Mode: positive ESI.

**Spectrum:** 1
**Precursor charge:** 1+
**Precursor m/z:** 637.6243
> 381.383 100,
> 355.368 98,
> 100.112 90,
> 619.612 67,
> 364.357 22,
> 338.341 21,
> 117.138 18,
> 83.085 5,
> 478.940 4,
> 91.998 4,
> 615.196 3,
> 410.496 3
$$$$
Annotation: C40H81N2O3+; most likely C40H80N2O3 as [M+H]+. No structure assigned. (p = 0.98). RT 17.1 min.
Peak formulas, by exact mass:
- 619.612 = C40H79N2O2+
- 381.383 = C24H49N2O+
- 364.357 = C24H46NO+
- 355.368 = C22H47N2O+
- 338.341 = C22H44NO+
- 117.138 = C6H17N2+
- 100.112 = C6H14N+
- 83.085 = C6H11+

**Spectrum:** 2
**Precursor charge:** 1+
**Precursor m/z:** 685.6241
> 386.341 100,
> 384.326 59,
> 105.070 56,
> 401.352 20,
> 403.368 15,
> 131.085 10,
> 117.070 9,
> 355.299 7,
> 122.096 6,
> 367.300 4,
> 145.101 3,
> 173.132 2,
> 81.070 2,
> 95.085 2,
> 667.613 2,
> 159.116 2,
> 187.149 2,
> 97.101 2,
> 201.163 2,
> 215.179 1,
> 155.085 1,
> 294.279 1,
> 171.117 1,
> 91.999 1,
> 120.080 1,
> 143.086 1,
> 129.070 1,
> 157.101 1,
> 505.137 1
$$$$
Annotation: Tentative composition C44H81N2O3+. (p = 0.67). RT 17.1 min.
Peak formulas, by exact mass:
- 403.368 = C26H47N2O+
- 401.352 = C26H45N2O+
- 386.341 = C26H44NO+
- 384.326 = C26H42NO+
- 355.299 = C25H39O+
- 131.085 = C10H11+
- 122.096 = C8H12N+
- 117.070 = C9H9+
- 105.070 = C8H9+
Possible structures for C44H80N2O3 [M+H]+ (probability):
- CCCCCCCCCCCCCCCCCC(=O)NCc1cccc(CNC(=O)CCCCCCCCCCC(O)CCCCCC)c1 (0.15)
- CCCCCCCCCCCCCCCCCC(=O)NCc1ccc(CNC(=O)CCCCCCCCCCC(O)CCCCCC)cc1 (in silico) (0.04)
- not listed (0.81)

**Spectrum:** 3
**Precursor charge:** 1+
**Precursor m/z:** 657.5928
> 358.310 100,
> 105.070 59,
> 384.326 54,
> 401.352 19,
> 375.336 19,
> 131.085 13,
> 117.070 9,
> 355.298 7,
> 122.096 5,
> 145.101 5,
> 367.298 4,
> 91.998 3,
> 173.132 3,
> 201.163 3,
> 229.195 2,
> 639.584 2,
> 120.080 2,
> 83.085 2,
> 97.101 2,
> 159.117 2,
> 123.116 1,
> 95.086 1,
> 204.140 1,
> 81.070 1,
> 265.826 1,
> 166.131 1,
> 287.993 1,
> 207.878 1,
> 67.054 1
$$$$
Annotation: Tentative composition C42H77N2O3+. (p = 0.65). RT 17.3 min.
Peak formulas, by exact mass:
- 401.352 = C26H45N2O+
- 384.326 = C26H42NO+
- 375.336 = C24H43N2O+
- 358.310 = C24H40NO+
- 355.298 = C25H39O+
- 145.101 = C11H13+
- 131.085 = C10H11+
- 122.096 = C8H12N+
- 117.070 = C9H9+
- 105.070 = C8H9+

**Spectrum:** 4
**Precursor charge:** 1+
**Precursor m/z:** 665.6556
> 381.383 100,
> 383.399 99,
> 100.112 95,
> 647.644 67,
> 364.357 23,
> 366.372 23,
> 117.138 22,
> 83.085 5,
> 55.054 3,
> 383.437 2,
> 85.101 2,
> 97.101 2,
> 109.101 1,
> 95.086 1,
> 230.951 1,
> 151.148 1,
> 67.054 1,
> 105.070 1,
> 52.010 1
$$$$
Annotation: C42H85N2O3+; most likely C42H84N2O3 as [M+H]+. No structure assigned. Class: Fatty Acyls. (p = 0.99). RT 17.0 min.
Peak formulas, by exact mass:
- 647.644 = C42H83N2O2+
- 383.399 = C24H51N2O+
- 381.383 = C24H49N2O+
- 366.372 = C24H48NO+
- 364.357 = C24H46NO+
- 117.138 = C6H17N2+
- 100.112 = C6H14N+
- 83.085 = C6H11+
Possible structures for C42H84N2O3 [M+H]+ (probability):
- CCCCCCCCCCCCCCCCCC(=O)NCCCCCCNC(=O)CCCCCCCCCCC(O)CCCCCC (in silico) (0.18)
- CCCCCCCCCCCCCCCCCC(=O)NCCCCCCNC(=O)CC(O)CCCCCCCCCCCCCCC (in silico) (0.03)
- not listed (0.79)

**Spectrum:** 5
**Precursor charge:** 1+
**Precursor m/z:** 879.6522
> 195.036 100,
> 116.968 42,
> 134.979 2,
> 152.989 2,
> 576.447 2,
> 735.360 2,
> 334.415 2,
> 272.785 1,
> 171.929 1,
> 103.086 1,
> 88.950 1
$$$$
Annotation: No annotation. RT 17.2 min.

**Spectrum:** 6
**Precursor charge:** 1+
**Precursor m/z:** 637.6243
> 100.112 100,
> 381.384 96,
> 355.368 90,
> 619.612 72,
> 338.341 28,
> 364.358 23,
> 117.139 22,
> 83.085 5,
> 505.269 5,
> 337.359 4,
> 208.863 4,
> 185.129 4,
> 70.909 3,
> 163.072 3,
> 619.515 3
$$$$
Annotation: C40H81N2O3+; most likely C40H80N2O3 as [M+H]+. No structure assigned. (p = 0.98). RT 17.2 min.
Peak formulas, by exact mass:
- 619.612 = C40H79N2O2+
- 381.384 = C24H49N2O+
- 364.358 = C24H46NO+
- 355.368 = C22H47N2O+
- 338.341 = C22H44NO+
- 337.359 = C22H45N2+
- 117.139 = C6H17N2+
- 100.112 = C6H14N+
- 83.085 = C6H11+

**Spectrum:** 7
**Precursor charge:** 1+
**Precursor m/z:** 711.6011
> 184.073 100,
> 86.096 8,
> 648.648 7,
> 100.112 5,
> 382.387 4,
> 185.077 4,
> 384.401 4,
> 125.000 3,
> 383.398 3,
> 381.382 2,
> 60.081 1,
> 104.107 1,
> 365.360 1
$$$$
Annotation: Unknown. RT 17.2 min.

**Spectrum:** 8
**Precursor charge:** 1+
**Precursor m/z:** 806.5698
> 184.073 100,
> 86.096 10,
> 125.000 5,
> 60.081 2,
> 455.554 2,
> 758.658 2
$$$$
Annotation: Fragments are those of a phosphatidylcholine. Mass fits PC 38:6, C46H80NO8P, as [M+H]+. RT 17.1 min.
Peak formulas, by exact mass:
- 184.073 = C5H15NO4P+
- 125.000 = C2H6O4P+
- 86.096 = C5H12N+

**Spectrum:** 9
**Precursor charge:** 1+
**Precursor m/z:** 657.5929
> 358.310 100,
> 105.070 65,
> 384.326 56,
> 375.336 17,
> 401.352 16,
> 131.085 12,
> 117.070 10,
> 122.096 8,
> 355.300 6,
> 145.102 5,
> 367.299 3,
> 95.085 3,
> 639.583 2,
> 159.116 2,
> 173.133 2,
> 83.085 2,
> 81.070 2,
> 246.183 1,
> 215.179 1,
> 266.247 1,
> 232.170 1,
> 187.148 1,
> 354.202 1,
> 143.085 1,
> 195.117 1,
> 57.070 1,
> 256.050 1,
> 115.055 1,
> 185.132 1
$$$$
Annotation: Tentative composition C42H77N2O3+. (p = 0.65). RT 17.1 min.
Peak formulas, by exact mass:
- 401.352 = C26H45N2O+
- 384.326 = C26H42NO+
- 375.336 = C24H43N2O+
- 358.310 = C24H40NO+
- 355.300 = C25H39O+
- 145.102 = C11H13+
- 131.085 = C10H11+
- 122.096 = C8H12N+
- 117.070 = C9H9+
- 105.070 = C8H9+

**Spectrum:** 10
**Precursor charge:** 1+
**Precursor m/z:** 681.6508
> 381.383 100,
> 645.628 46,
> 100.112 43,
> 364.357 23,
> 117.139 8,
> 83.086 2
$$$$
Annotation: The ion is C42H85N2O4+. (p = 1.00). RT 17.0 min.
Peak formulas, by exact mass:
- 645.628 = C42H81N2O2+
- 381.383 = C24H49N2O+
- 364.357 = C24H46NO+
- 117.139 = C6H17N2+
- 100.112 = C6H14N+

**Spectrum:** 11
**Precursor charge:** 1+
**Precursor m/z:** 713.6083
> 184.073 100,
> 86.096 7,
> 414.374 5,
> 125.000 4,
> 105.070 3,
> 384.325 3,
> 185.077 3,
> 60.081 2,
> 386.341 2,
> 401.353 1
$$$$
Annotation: Unknown. RT 17.1 min.

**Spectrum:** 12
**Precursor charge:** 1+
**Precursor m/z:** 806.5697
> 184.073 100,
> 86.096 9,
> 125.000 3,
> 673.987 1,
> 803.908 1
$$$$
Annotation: Lipid: PC 38:6 (C46H80NO8P, [M+H]+). RT 17.3 min.
Peak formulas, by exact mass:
- 184.073 = C5H15NO4P+
- 86.096 = C5H12N+

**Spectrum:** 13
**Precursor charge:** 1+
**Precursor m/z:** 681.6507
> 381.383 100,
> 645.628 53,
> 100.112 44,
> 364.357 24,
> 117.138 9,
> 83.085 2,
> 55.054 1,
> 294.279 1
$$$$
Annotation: The ion is C42H85N2O4+. Class: Fatty Acyls. (p = 1.00). RT 17.3 min.
Peak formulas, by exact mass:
- 645.628 = C42H81N2O2+
- 381.383 = C24H49N2O+
- 364.357 = C24H46NO+
- 117.138 = C6H17N2+
- 100.112 = C6H14N+

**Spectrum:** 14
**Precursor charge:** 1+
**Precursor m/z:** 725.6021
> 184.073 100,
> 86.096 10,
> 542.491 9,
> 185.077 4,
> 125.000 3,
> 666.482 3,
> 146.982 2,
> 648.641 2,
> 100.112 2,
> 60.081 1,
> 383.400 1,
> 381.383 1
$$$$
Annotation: No confident match or formula. RT 17.2 min.

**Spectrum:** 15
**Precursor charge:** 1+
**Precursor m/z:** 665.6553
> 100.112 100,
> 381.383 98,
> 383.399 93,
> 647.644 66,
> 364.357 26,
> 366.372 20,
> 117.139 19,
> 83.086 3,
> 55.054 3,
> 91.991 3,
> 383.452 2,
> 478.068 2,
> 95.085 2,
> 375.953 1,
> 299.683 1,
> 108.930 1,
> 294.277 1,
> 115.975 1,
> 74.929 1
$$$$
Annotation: C42H85N2O3+; most likely C42H84N2O3 as [M+H]+. No structure assigned. (p = 0.99). RT 17.1 min.
Peak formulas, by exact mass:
- 647.644 = C42H83N2O2+
- 383.399 = C24H51N2O+
- 381.383 = C24H49N2O+
- 366.372 = C24H48NO+
- 364.357 = C24H46NO+
- 117.139 = C6H17N2+
- 100.112 = C6H14N+
Possible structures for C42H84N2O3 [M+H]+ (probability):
- CCCCCCCCCCCCCCCCCC(=O)NCCCCCCNC(=O)CCCCCCCCCCC(O)CCCCCC (in silico) (0.18)
- CCCCCCCCCCCCCCCCCC(=O)NCCCCCCNC(=O)CC(O)CCCCCCCCCCCCCCC (in silico) (0.03)
- not listed (0.79)

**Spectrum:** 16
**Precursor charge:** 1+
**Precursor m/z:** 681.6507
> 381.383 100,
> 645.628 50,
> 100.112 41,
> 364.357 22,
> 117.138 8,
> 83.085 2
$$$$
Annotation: The ion is C42H85N2O4+. (p = 1.00). RT 17.1 min.
Peak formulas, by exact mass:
- 645.628 = C42H81N2O2+
- 381.383 = C24H49N2O+
- 364.357 = C24H46NO+
- 117.138 = C6H17N2+
- 100.112 = C6H14N+

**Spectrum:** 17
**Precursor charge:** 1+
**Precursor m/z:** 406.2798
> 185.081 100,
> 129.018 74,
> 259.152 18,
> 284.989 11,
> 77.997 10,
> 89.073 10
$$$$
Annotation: C20H40NO7+; most likely C20H36O7 as [M+NH4]+. No structure assigned. (p = 0.97). RT 17.1 min.
Peak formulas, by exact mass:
- 185.081 = C9H13O4+
- 129.018 = C5H5O4+
Possible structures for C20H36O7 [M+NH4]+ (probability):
- CCCCCCOC(=O)C(O)(CC(=O)OCCCC)CC(=O)OCCCC (0.28)
- CCCCCCOC(=O)CC(O)(CC(=O)OCCCC)C(=O)OCCCC (in silico) (0.15)
- tributyl 2-ethoxypropane-1,2,3-tricarboxylate, CCCCOC(=O)CC(CC(=O)OCCCC)(OCC)C(=O)OCCCC (0.04)
- not listed (0.53)

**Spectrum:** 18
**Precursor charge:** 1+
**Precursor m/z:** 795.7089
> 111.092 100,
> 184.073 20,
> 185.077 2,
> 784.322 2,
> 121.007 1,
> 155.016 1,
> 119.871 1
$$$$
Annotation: Not annotated. RT 17.0 min.

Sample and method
Organism: Homo sapiens
Instrument: Thermo Q Exactive Orbitrap
Method: reversed phase C30, positive mode
Genotype: wild type
Time: 24 hours
Strain: A549
Material: lung cancer cells
Sample: treatment: 10pc FBS and [U-13C6] glucose
Data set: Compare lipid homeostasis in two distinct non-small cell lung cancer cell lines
